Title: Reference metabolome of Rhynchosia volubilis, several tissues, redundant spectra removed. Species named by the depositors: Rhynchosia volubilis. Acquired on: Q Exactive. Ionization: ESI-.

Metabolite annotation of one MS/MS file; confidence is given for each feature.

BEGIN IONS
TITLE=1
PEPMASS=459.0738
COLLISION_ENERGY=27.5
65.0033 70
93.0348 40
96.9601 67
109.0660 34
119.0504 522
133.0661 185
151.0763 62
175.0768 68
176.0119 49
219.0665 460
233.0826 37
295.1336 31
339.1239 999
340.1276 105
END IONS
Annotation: No confident match or formula.

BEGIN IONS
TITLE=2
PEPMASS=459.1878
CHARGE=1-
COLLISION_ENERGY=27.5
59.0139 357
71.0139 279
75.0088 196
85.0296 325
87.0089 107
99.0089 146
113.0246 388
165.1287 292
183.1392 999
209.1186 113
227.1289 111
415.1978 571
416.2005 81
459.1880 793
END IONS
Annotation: C21H31O11-; most likely C21H32O11 as [M-H]-. No structure assigned. Confidence 0.93.
Peak formulas, by exact mass: m/z 459.1880 precursor; m/z 415.1978 C20H31O9- loss of CO2; m/z 227.1289 C12H19O4-; m/z 209.1186 C12H17O3-; m/z 183.1392 C11H19O2-; m/z 165.1287 C11H17O-; m/z 113.0246 C5H5O3-; m/z 99.0089 C4H3O3-; m/z 87.0089 C3H3O3-; m/z 85.0296 C4H5O2-; m/z 75.0088 C2H3O3-; m/z 71.0139 C3H3O2-; m/z 59.0139 C2H3O2-

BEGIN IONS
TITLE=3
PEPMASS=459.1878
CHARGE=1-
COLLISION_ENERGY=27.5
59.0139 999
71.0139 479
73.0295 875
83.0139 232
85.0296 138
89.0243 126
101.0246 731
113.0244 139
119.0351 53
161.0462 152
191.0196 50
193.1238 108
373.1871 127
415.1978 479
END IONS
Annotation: C21H31O11-; most likely C21H32O11 as [M-H]-. No structure assigned. Confidence 0.98.
Peak formulas, by exact mass: m/z 415.1978 C20H31O9- loss of CO2; m/z 373.1871 C18H29O8- loss of C3H2O3; m/z 193.1238 C12H17O2-; m/z 191.0196 C6H7O7-; m/z 161.0462 C6H9O5-; m/z 119.0351 C4H7O4-; m/z 113.0244 C5H5O3-; m/z 101.0246 C4H5O3-; m/z 89.0243 C3H5O3-; m/z 85.0296 C4H5O2-; m/z 83.0139 C4H3O2-; m/z 73.0295 C3H5O2-; m/z 71.0139 C3H3O2-; m/z 59.0139 C2H3O2-

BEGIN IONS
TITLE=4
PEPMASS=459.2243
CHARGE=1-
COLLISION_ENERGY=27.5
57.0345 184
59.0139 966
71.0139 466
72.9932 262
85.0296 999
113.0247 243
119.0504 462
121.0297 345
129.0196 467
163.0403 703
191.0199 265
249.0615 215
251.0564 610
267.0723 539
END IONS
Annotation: Ion formula C22H35O10-; adduct and structure open. Confidence 0.99.
Peak formulas, by exact mass: m/z 267.0723 C9H15O9-; m/z 251.0564 C12H11O6-; m/z 249.0615 C9H13O8-; m/z 191.0199 C6H7O7-; m/z 163.0403 C9H7O3-; m/z 129.0196 C5H5O4-; m/z 121.0297 C7H5O2-; m/z 119.0504 C8H7O-; m/z 113.0247 C5H5O3-; m/z 85.0296 C4H5O2-; m/z 72.9932 C2HO3-; m/z 71.0139 C3H3O2-; m/z 59.0139 C2H3O2-; m/z 57.0345 C3H5O-

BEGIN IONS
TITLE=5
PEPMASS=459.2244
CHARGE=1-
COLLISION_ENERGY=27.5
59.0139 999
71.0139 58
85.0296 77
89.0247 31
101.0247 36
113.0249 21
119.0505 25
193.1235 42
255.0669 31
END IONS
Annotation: C22H35O10-; most likely C22H36O10 as [M-H]-. No structure assigned. Confidence 0.96.
Peak formulas, by exact mass: m/z 193.1235 C12H17O2-; m/z 85.0296 C4H5O2-; m/z 71.0139 C3H3O2-; m/z 59.0139 C2H3O2-
